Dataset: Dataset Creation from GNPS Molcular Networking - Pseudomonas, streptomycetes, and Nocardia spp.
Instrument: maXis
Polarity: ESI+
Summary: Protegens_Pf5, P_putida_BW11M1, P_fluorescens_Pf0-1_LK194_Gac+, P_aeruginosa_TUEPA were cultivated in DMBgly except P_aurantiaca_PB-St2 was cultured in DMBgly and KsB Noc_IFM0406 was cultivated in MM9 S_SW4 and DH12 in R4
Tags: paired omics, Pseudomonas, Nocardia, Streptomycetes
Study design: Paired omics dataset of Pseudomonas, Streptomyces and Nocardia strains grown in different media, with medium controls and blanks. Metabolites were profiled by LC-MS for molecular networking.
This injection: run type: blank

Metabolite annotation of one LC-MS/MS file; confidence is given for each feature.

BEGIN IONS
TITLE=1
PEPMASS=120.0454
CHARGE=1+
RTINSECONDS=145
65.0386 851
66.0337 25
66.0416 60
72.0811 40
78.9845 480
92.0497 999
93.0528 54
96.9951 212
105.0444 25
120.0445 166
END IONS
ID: Ion formula C7H6NO+; adduct and structure open. (p = 0.90).
Peak assignments: 120.0445 C7H6NO+ (precursor); 92.0497 C6H6N+ loss of CO; 65.0386 C5H5+ loss of C2HNO

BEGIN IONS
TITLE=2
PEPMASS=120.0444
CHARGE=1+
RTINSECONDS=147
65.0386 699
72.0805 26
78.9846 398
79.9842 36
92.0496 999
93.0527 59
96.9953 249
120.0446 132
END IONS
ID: Ion formula C7H6NO+; adduct and structure open. (p = 1.00).
Peak assignments: 120.0446 C7H6NO+ (precursor); 92.0496 C6H6N+ loss of CO; 65.0386 C5H5+ loss of C2HNO

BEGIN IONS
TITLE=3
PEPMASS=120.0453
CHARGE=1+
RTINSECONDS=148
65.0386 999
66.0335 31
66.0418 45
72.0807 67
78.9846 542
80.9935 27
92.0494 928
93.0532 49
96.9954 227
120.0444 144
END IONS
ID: Ion formula C7H6NO+; adduct and structure open. (p = 1.00).
Peak assignments: 120.0444 C7H6NO+ (precursor); 92.0494 C6H6N+ loss of CO; 65.0386 C5H5+ loss of C2HNO

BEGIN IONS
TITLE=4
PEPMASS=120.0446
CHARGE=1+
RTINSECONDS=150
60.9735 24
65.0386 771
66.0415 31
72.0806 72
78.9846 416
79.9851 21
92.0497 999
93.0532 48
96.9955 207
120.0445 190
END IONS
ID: Ion formula C7H6NO+; adduct and structure open. (p = 1.00).
Peak assignments: 120.0445 C7H6NO+ (precursor); 92.0497 C6H6N+ loss of CO; 65.0386 C5H5+ loss of C2HNO

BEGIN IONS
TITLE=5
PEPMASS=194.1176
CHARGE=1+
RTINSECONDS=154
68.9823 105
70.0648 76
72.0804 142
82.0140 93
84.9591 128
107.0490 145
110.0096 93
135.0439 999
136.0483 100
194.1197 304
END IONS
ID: Ion formula C11H16NO2+; adduct and structure open. (p = 0.96).
Peak assignments: 194.1197 C11H16NO2+ (precursor); 135.0439 C8H7O2+ loss of C3H9N; 107.0490 C7H7O+ loss of C4H9NO; 72.0804 C4H10N+ loss of C7H6O2; 70.0648 C4H8N+ loss of C7H8O2
